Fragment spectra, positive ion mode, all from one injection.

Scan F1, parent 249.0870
[84.0815 8];
[86.0971 5];
[159.0920 21] = C10H11N2+;
[177.0663 10] = C9H9N2O2+;
[187.0869 100] = C11H11N2O+;
[203.0820 7] = C11H11N2O2+;
[205.0978 11] = C11H13N2O2+;
[213.0663 39] = C12H9N2O2+;
[231.0768 56] = C12H11N2O3+;
[249.0874 25] = C12H13N2O4+ precursor
ID: Likely formula C12H12N2O4 ([M+H]+, ion C12H13N2O4+). Estimated probability 0.91. RT = 9.1 min

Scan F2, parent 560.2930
[70.0660 18] = C4H8N+;
[72.0816 22] = C4H10N+;
[86.0971 100] = C5H12N+;
[102.0555 25] = C4H8NO2+;
[132.1023 17] = C6H14NO2+;
[143.1182 55] = C7H15N2O+;
[171.1131 30] = C8H15N2O2+;
[173.1288 19] = C8H17N2O2+;
[201.1239 20] = C9H17N2O3+;
[241.0822 18] = C10H13N2O5+
ID: Likely formula C24H41N5O10 ([M+H]+, ion C24H42N5O10+). Estimated probability 0.99. RT = 9.2 min

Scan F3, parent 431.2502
[70.0659 11] = C4H8N+;
[72.0816 14] = C4H10N+;
[86.0971 100] = C5H12N+;
[116.0710 9] = C5H10NO2+;
[132.1022 9] = C6H14NO2+;
[143.1182 9] = C7H15N2O+;
[159.0769 7] = C6H11N2O3+;
[187.0718 19] = C7H11N2O4+;
[215.1395 7] = C10H19N2O3+;
[245.1865 9] = C12H25N2O3+
ID: Likely formula C19H34N4O7 ([M+H]+, ion C19H35N4O7+). Estimated probability 0.93. RT = 9.2 min

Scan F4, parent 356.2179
[70.0660 17] = C4H8N+;
[84.0815 19] = C5H10N+;
[86.0971 73] = C5H12N+;
[110.0718 22] = C5H8N3+;
[132.1023 31] = C6H14NO2+;
[197.1291 23] = C10H17N2O2+;
[268.2028 23] = C14H26N3O2+;
[310.2134 21] = C16H28N3O3+;
[314.2082 19] = C15H28N3O4+;
[356.2190 100] = C17H30N3O5+ precursor
ID: The ion is C17H30N3O5+. Estimated probability 0.95. RT = 9.2 min

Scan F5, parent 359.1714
[70.0659 16] = C4H8N+;
[84.0815 16] = C5H10N+;
[86.0970 100] = C5H12N+;
[116.0710 21] = C5H10NO2+;
[143.1181 28] = C7H15N2O+;
[177.0662 58] = C9H9N2O2+;
[194.0929 22] = C9H12N3O2+;
[200.1400 42] = C9H18N3O2+;
[296.1398 59] = C17H18N3O2+;
[342.1454 34] = C18H20N3O4+
ID: Likely formula C18H22N4O4 ([M+H]+, ion C18H23N4O4+). Class: Carboxylic acids and derivatives. Estimated probability 0.92. RT = 9.2 min.
Ranked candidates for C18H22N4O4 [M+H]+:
- NCC(=O)NC(Cc1c[nH]c2ccccc12)C(=O)N1CCCC1C(=O)O, p=0.24
- NC(Cc1c[nH]c2ccccc12)C(=O)NCC(=O)N1CCCC1C(=O)O, p=0.05
- other, p=0.71

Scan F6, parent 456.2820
[70.0659 46] = C4H8N+;
[72.0816 12] = C4H10N+;
[84.0815 11] = C5H10N+;
[86.0971 58] = C5H12N+;
[116.0710 20] = C5H10NO2+;
[183.1133 9] = C9H15N2O2+;
[200.1397 100] = C9H18N3O2+;
[206.1179 10] = C12H16NO2+;
[228.1346 38] = C10H18N3O3+;
[229.1551 37] = C11H21N2O3+
ID: Likely formula C21H37N5O6 ([M+H]+, ion C21H38N5O6+). Class: Polypeptides. Estimated probability 0.95. RT = 9.2 min

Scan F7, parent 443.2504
[70.0659 46] = C4H8N+;
[72.0815 10] = C4H10N+;
[86.0970 29] = C5H12N+;
[116.0710 17] = C5H10NO2+;
[187.1082 9] = C8H15N2O3+;
[187.1443 19] = C9H19N2O2+;
[201.1237 21] = C9H17N2O3+;
[215.1392 100] = C10H19N2O3+;
[229.1204 7] = C10H17N2O4+;
[229.1546 37] = C11H21N2O3+
ID: Likely formula C20H34N4O7 ([M+H]+, ion C20H35N4O7+). Class: Polypeptides. Estimated probability 0.96. RT = 9.2 min

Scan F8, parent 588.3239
[72.0815 38] = C4H10N+;
[86.0970 100] = C5H12N+;
[102.0554 86] = C4H8NO2+;
[118.0866 35] = C5H12NO2+;
[183.1131 67] = C9H15N2O2+;
[197.1289 28] = C10H17N2O2+;
[201.1237 79] = C9H17N2O3+;
[211.1080 56] = C10H15N2O3+;
[215.1393 42] = C10H19N2O3+;
[229.1185 49] = C10H17N2O4+
ID: Likely formula C26H45N5O10 ([M+H]+, ion C26H46N5O10+). Estimated probability 0.95. RT = 9.2 min

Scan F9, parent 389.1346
[70.0659 7] = C4H8N+;
[84.0815 10] = C5H10N+;
[86.0971 15] = C5H12N+;
[116.0710 6] = C5H10NO2+;
[159.0919 8] = C10H11N2+;
[164.0344 37] = C8H6NO3+;
[173.1288 6];
[178.0502 6] = C9H8NO3+;
[224.0555 100] = C10H10NO5+;
[255.1497 6] = C16H19N2O+
ID: Likely formula C19H20N2O7 ([M+H]+, ion C19H21N2O7+). Class: Carboxylic acids and derivatives. Estimated probability 0.91. RT = 9.2 min

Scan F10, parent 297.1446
[70.0660 23] = C4H8N+;
[72.0816 17] = C4H10N+;
[84.0815 73] = C5H10N+;
[86.0971 32] = C5H12N+;
[129.1026 20] = C6H13N2O+;
[130.0866 24] = C6H12NO2+;
[134.0967 81] = C9H12N+;
[148.1123 100] = C10H14N+;
[197.1290 32] = C10H17N2O2+;
[211.1446 71] = C11H19N2O2+
ID: The ion is C14H21N2O5+. Class: Carboxylic acids and derivatives. Estimated probability 0.98. RT = 9.2 min

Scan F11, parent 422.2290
[70.0660 37] = C4H8N+;
[72.0816 32] = C4H10N+;
[84.0815 55] = C5H10N+;
[86.0971 93] = C5H12N+;
[116.0711 34] = C5H10NO2+;
[120.0812 25] = C8H10N+;
[129.1026 35] = C6H13N2O+;
[132.0845 68];
[211.1446 100] = C11H19N2O2+;
[229.1550 25] = C11H21N2O3+
ID: Likely formula C21H31N3O6 ([M+H]+, ion C21H32N3O6+). Estimated probability 0.96. RT = 9.2 min

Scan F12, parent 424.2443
[70.0659 7] = C4H8N+;
[72.0816 5] = C4H10N+;
[84.0815 7] = C5H10N+;
[86.0971 16] = C5H12N+;
[100.0762 25] = C5H10NO+;
[118.0866 100] = C5H12NO2+;
[128.0710 11] = C6H10NO2+;
[145.0975 5] = C6H13N2O2+;
[166.0614 8] = C7H8N3O2+;
[231.1705 40] = C11H23N2O3+
ID: Likely formula C21H33N3O6 ([M+H]+, ion C21H34N3O6+). Class: Carboxylic acids and derivatives. Estimated probability 0.96. RT = 9.3 min

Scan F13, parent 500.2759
[70.0659 38] = C4H8N+;
[72.0816 29] = C4H10N+;
[86.0971 42] = C5H12N+;
[145.0287 13] = C9H5O2+;
[177.0549 100] = C10H9O3+;
[217.1187 34] = C9H17N2O4+;
[236.1283 74] = C13H18NO3+;
[307.2021 26] = C17H27N2O3+;
[324.2287 40] = C17H30N3O3+;
[500.2803 15] = C27H38N3O6+ precursor
ID: Likely formula C27H37N3O6 ([M+H]+, ion C27H38N3O6+). Estimated probability 0.99. RT = 9.3 min

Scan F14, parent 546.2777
[70.0659 16] = C4H8N+;
[72.0816 12] = C4H10N+;
[86.0971 96] = C5H12N+;
[102.0555 24] = C4H8NO2+;
[132.1022 29] = C6H14NO2+;
[143.1181 100] = C7H15N2O+;
[171.1131 42] = C8H15N2O2+;
[201.1240 23] = C9H17N2O3+;
[227.0665 12] = C9H11N2O5+;
[229.1185 11] = C10H17N2O4+
ID: The ion is C23H40N5O10+. Estimated probability 1.00. RT = 9.3 min

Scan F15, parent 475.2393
[70.0660 49] = C4H8N+;
[72.0816 32] = C4H10N+;
[86.0607 39] = C4H8NO+;
[86.0971 100] = C5H12N+;
[115.0870 85] = C5H11N2O+;
[187.1082 97] = C8H15N2O3+;
[187.1443 32] = C9H19N2O2+;
[197.1290 44] = C10H17N2O2+;
[201.1239 34] = C9H17N2O3+;
[243.1344 53] = C11H19N2O4+
ID: Likely formula C20H34N4O9 ([M+H]+, ion C20H35N4O9+). Estimated probability 0.91. RT = 9.3 min

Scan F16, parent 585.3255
[70.0660 79] = C4H8N+;
[72.0816 21] = C4H10N+;
[84.0815 21] = C5H10N+;
[86.0971 100] = C5H12N+;
[116.0710 15] = C5H10NO2+;
[129.1027 22] = C6H13N2O+;
[143.1182 89] = C7H15N2O+;
[171.1131 72] = C8H15N2O2+;
[173.0925 27] = C7H13N2O3+;
[187.1082 90] = C8H15N2O3+
ID: Likely formula C26H44N6O9 ([M+H]+, ion C26H45N6O9+). Estimated probability 0.94. RT = 9.3 min

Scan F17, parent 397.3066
[70.0660 17] = C4H8N+;
[72.0816 100] = C4H10N+;
[84.0815 19] = C5H10N+;
[86.0972 20] = C5H12N+;
[89.1080 55] = C4H13N2+;
[129.1027 12] = C6H13N2O+;
[344.2592 13] = C22H34NO2+;
[361.2857 20] = C22H37N2O2+;
[362.2693 15] = C22H36NO3+;
[379.2965 36] = C22H39N2O3+
ID: Likely formula C22H40N2O4 ([M+H]+, ion C22H41N2O4+). Estimated probability 0.87. RT = 9.3 min

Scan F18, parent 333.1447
[70.0660 9] = C4H8N+;
[82.0658 26] = C5H8N+;
[84.0814 100] = C5H10N+;
[86.0971 17] = C5H12N+;
[130.0866 9] = C6H12NO2+;
[173.1287 14];
[190.1231 8] = C12H16NO+;
[269.1291 22] = C16H17N2O2+;
[287.1395 54] = C16H19N2O3+;
[333.1451 9] = C17H21N2O5+ precursor
ID: Formula C17H20N2O5 ([M+H]+), rings plus double bonds: 9. No structure assigned. RT = 9.3 min

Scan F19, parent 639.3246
[116.0710 42] = C5H10NO2+;
[120.0811 100] = C8H10N+;
[251.1394 17] = C13H19N2O3+;
[263.1395 37] = C14H19N2O3+;
[265.1549 26] = C14H21N2O3+;
[279.1345 18] = C14H19N2O4+;
[293.1501 17] = C15H21N2O4+;
[295.1658 43] = C15H23N2O4+;
[313.1815 22] = C20H25O3+;
[323.1606 18] = C16H23N2O5+
ID: Likely formula C30H46N4O11 ([M+H]+, ion C30H47N4O11+). Class: Carboxylic acids and derivatives. Estimated probability 0.95. RT = 9.3 min.
Ranked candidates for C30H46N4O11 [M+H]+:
- CC(C)CC(NC(=O)C(NCC(=O)C(O)C(O)C(O)CO)C(C)O)C(=O)NC(Cc1ccccc1)C(=O)N1CCCC1C(=O)O (in silico), p=0.18
- other, p=0.82

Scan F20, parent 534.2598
[72.0815 27] = C4H10N+;
[86.0971 18] = C5H12N+;
[104.0533 58] = C4H10NS+;
[129.1025 97] = C6H13N2O+;
[157.0974 85] = C7H13N2O2+;
[171.0767 47] = C7H11N2O3+;
[219.0801 74];
[247.0751 16];
[263.1429 12];
[272.1245 100] = C11H18N3O5+
ID: Likely formula C22H39N5O8S ([M+H]+, ion C22H40N5O8S+). Class: Carboxylic acids and derivatives. Estimated probability 0.99. RT = 9.3 min

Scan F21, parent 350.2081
[70.0660 16] = C4H8N+;
[84.0815 20] = C5H10N+;
[86.0971 83] = C5H12N+;
[110.0718 15] = C5H8N3+;
[120.0812 59] = C8H10N+;
[156.0771 14] = C6H10N3O2+;
[157.1339 100] = C8H17N2O+;
[166.0865 14] = C9H12NO2+;
[185.1290 14] = C9H17N2O2+;
[191.1183 38] = C11H15N2O+
ID: Likely formula C18H27N3O4 ([M+H]+, ion C18H28N3O4+). Class: Polypeptides. Estimated probability 0.96. RT = 9.3 min.
Ranked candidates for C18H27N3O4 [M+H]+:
- Leu-Ala-Phe, CC(C)CC(N)C(=O)NC(C)C(=O)NC(Cc1ccccc1)C(=O)O, p=0.08
- Ala-Ile-Phe, CCC(C)C(NC(=O)C(C)N)C(=O)NC(Cc1ccccc1)C(=O)O, p=0.04
- other, p=0.88

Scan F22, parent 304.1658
[55.0551 5] = C4H7+;
[72.0451 6];
[72.0815 76] = C4H10N+ valine immonium;
[118.0501 29];
[127.0868 5] = C6H11N2O+;
[146.0602 5] = C9H8NO+;
[159.0918 3] = C10H11N2+ tryptophan immonium;
[188.0707 100] = C11H10NO2+ (*C(Cc1c[nH]c2ccccc12)C(=O)O);
[189.0745 2];
[205.0973 40] = C11H13N2O2+ (*NC(Cc1c[nH]c2ccccc12)C(=O)O)
ID: Neutral formula C16H21N3O3 ([M+H]+); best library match Val-trp, SMILES N(C(=O)C(N)C(C)C)C(Cc1c[nH]c2ccccc12)C(=O)O. Belongs to Organic acids and derivatives > Carboxylic acids and derivatives. RT = 9.4 min

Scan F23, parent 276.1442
[76.0401 24] = C2H6NO2+;
[95.0861 23] = C7H11+;
[137.0965 35] = C9H13O+;
[139.0757 16] = C8H11O2+;
[155.1070 20] = C9H15O2+;
[165.0914 100] = C10H13O2+;
[166.1231 15] = C10H16NO+;
[183.1021 20] = C10H15O3+;
[212.1287 67] = C11H18NO3+;
[240.1235 16] = C12H18NO4+
ID: Likely formula C12H21NO6 ([M+H]+, ion C12H22NO6+). Class: Carboxylic acids and derivatives. Estimated probability 0.99. RT = 9.4 min

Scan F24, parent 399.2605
[70.0660 54] = C4H8N+;
[72.0816 23] = C4H10N+;
[84.0815 23] = C5H10N+;
[86.0971 100] = C5H12N+;
[116.0711 30] = C5H10NO2+;
[129.1027 16] = C6H13N2O+;
[143.1181 18] = C7H15N2O+;
[171.1132 14] = C8H15N2O2+;
[206.1179 14] = C12H16NO2+;
[229.1551 63] = C11H21N2O3+
ID: Likely formula C19H34N4O5 ([M+H]+, ion C19H35N4O5+). Class: Polypeptides. Estimated probability 0.96. RT = 9.4 min.
Ranked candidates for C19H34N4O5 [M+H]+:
- CCC(C)C(NC(=O)CN)C(=O)NC(C(=O)N1CCCC1C(=O)O)C(C)CC (in silico), p=0.07
- CCC(C)C(NC(=O)CN)C(=O)NC(CC(C)C)C(=O)N1CCCC1C(=O)O (in silico), p=0.06
- other, p=0.87

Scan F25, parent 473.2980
[70.0660 21] = C4H8N+;
[72.0816 39] = C4H10N+;
[86.0971 100] = C5H12N+;
[185.1653 48] = C10H21N2O+;
[197.1290 31] = C10H17N2O2+;
[201.1240 21] = C9H17N2O3+;
[213.1602 20] = C11H21N2O2+;
[215.1396 15] = C10H19N2O3+;
[229.1185 14] = C10H17N2O4+;
[243.1343 46] = C11H19N2O4+
ID: The ion is C22H41N4O7+. Estimated probability 0.99. RT = 9.4 min

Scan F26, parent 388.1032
[162.0551 100] = C9H8NO2+;
[165.0548 18] = C9H9O3+;
[191.0341 21] = C10H7O4+;
[209.0449 17] = C10H9O5+;
[282.0768 7] = C16H12NO4+;
[306.0767 5] = C18H12NO4+;
[311.0794 10];
[324.0874 5] = C18H14NO5+;
[334.0716 9] = C19H12NO5+;
[352.0821 9] = C19H14NO6+
ID: Likely formula C19H17NO8 ([M+H]+, ion C19H18NO8+). Estimated probability 0.93. RT = 9.4 min

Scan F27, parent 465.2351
[70.0659 13] = C4H8N+;
[72.0816 18] = C4H10N+;
[86.0971 69] = C5H12N+;
[102.0555 19] = C4H8NO2+;
[120.0812 42] = C8H10N+;
[143.1182 100] = C7H15N2O+;
[166.0866 33] = C9H12NO2+;
[171.1131 51] = C8H15N2O2+;
[231.1133 32] = C13H15N2O2+;
[277.1189 70] = C14H17N2O4+
ID: Likely formula C22H32N4O7 ([M+H]+, ion C22H33N4O7+). Class: Polypeptides. Estimated probability 0.99. RT = 9.4 min.
Ranked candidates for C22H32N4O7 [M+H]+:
- CCC(C)C(NC(=O)CN)C(=O)NC(CCC(=O)O)C(=O)NC(Cc1ccccc1)C(=O)O (in silico), p=0.06
- CC(C)CC(NC(=O)CN)C(=O)NC(CCC(=O)O)C(=O)NC(Cc1ccccc1)C(=O)O (in silico), p=0.04
- other, p=0.90

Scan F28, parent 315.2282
[70.0660 5] = C4H8N+;
[72.0816 5] = C4H10N+;
[84.0815 6] = C5H10N+;
[86.0972 9] = C5H12N+;
[111.0446 4];
[116.0711 5] = C5H10NO2+;
[120.0813 15] = C8H10N+;
[121.0846 11];
[156.1386 100] = C9H18NO+;
[315.2289 7] = C16H31N2O4+ precursor
ID: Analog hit: H-Leu-Ile-OH | CCC(C)C(NC(=O)C(N)CC(C)C)C(=O)O | [M+H]+ | delta +70.0419 | +C4H6O. Ion C16H31N2O4+, neutral C16H30N2O4. The formula is firmer than the structure. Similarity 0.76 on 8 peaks. RT = 9.4 min

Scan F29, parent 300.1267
[70.0660 12] = C4H8N+;
[84.0815 43] = C5H10N+;
[86.0972 20] = C5H12N+;
[89.0604 100];
[128.0710 15] = C6H10NO2+;
[130.0656 13] = C9H8N+;
[133.0863 51];
[144.0812 12] = C10H10N+;
[145.0653 16] = C10H9O+;
[159.0808 15] = C11H11O+
ID: Tentative composition C14H22NO4S+. Estimated probability 0.78. RT = 9.4 min

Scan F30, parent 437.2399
[72.0816 17] = C4H10N+;
[74.0608 100] = C3H8NO+;
[86.0971 68] = C5H12N+;
[120.0812 30] = C8H10N+;
[143.1181 99] = C7H15N2O+;
[166.0865 86] = C9H12NO2+;
[171.1131 54] = C8H15N2O2+;
[249.1238 25] = C13H17N2O3+;
[267.1345 43] = C13H19N2O4+;
[277.1190 17] = C14H17N2O4+
ID: Likely formula C21H32N4O6 ([M+H]+, ion C21H33N4O6+). Class: Polypeptides. Estimated probability 1.00. RT = 9.4 min

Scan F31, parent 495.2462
[72.0816 27] = C4H10N+;
[84.0815 20] = C5H10N+;
[86.0971 64] = C5H12N+;
[120.0812 36] = C8H10N+;
[166.0865 37] = C9H12NO2+;
[173.1288 100] = C8H17N2O2+;
[187.1445 21] = C9H19N2O2+;
[201.1238 35] = C9H17N2O3+;
[231.1132 26] = C13H15N2O2+;
[277.1189 34] = C14H17N2O4+
ID: Likely formula C23H34N4O8 ([M+H]+, ion C23H35N4O8+). Class: Polypeptides. Estimated probability 0.98. RT = 9.4 min

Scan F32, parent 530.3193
[70.0660 15] = C4H8N+;
[72.0816 42] = C4H10N+;
[84.0815 16] = C5H10N+;
[86.0971 100] = C5H12N+;
[129.1027 31] = C6H13N2O+;
[143.1183 12] = C7H15N2O+;
[187.1082 14] = C8H15N2O3+;
[201.1239 40] = C9H17N2O3+;
[215.1032 23] = C9H15N2O4+;
[229.1188 31] = C10H17N2O4+
ID: Likely formula C24H43N5O8 ([M+H]+, ion C24H44N5O8+). Estimated probability 0.93. RT = 9.4 min

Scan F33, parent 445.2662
[70.0660 11] = C4H8N+;
[72.0815 100] = C4H10N+;
[84.0815 11] = C5H10N+;
[86.0971 26] = C5H12N+;
[114.0666 9] = C4H8N3O+;
[187.1081 69] = C8H15N2O3+;
[187.1440 13] = C9H19N2O2+;
[201.1239 19] = C9H17N2O3+;
[215.1031 38] = C9H15N2O4+;
[231.1707 16] = C11H23N2O3+
ID: Likely formula C20H36N4O7 ([M+H]+, ion C20H37N4O7+). Estimated probability 0.99. RT = 9.4 min

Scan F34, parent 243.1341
[69.0706 1];
[84.0450 32] = C4H6NO+;
[86.0755 1];
[86.0970 100] = C5H12N+;
[113.0713 3];
[129.0661 12] = C5H9N2O2+;
[141.0660 11] = C6H9N2O2+;
[152.1071 2];
[197.1286 61] = C10H17N2O2+;
[225.1236 18] = C11H17N2O3+
ID: The ion is C11H19N2O4+. Class: Carboxylic acids and derivatives. Estimated probability 1.00. RT = 9.4 min

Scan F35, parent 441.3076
[70.0660 74] = C4H8N+;
[72.0816 34] = C4H10N+;
[84.0815 39] = C5H10N+;
[86.0971 100] = C5H12N+;
[116.0711 41] = C5H10NO2+;
[120.0812 32] = C8H10N+;
[169.1339 26] = C9H17N2O+;
[183.1497 22] = C10H19N2O+;
[185.1654 44] = C10H21N2O+;
[213.1603 44] = C11H21N2O2+
ID: Likely formula C22H40N4O5 ([M+H]+, ion C22H41N4O5+). Estimated probability 0.96. RT = 9.5 min

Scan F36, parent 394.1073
[70.0660 12] = C4H8N+;
[72.0816 18] = C4H10N+;
[84.0451 13] = C4H6NO+;
[84.0815 10] = C5H10N+;
[86.0971 45] = C5H12N+;
[120.0813 14] = C8H10N+;
[200.1400 15];
[265.0648 22] = C12H13N2O3S+;
[376.0973 10] = C17H18N3O5S+;
[394.1076 100] = C17H20N3O6S+ precursor
ID: Tentative composition C17H20N3O6S+. Estimated probability 0.56. RT = 9.5 min

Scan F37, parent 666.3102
[70.0660 32] = C4H8N+;
[86.0971 89] = C5H12N+;
[120.0812 42] = C8H10N+;
[166.0867 58] = C9H12NO2+;
[201.1239 100] = C9H17N2O3+;
[229.1184 37] = C10H17N2O4+;
[249.1240 31] = C13H17N2O3+;
[273.1199 34];
[306.1455 46] = C15H20N3O4+;
[420.1890 29]
ID: Likely formula C29H43N7O11 ([M+H]+, ion C29H44N7O11+). Estimated probability 0.97. RT = 9.5 min

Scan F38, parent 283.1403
[70.0660 94] = C4H8N+;
[84.0815 16] = C5H10N+;
[89.0604 100] = C4H9O2+;
[116.0711 54] = C5H10NO2+;
[121.0290 9] = C7H5O2+;
[133.0863 32] = C6H13O3+;
[168.0775 15] = C7H10N3O2+;
[220.1086 31] = C11H14N3O2+;
[248.1035 8] = C12H14N3O3+;
[265.1308 10] = C12H17N4O3+
ID: The ion is C12H19N4O4+. Class: Carboxylic acids and derivatives. Estimated probability 0.93. RT = 9.5 min

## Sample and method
Sample origin: Mus musculus
MS platform: Q-Exactive
Study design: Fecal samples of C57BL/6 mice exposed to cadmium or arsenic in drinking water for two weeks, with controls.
Sample metadata: medium: drinking water; strain: C57BL/6; method: nanoLC Q-Exactive positive DDA; material: feces; time: 2 weeks exposure
Title: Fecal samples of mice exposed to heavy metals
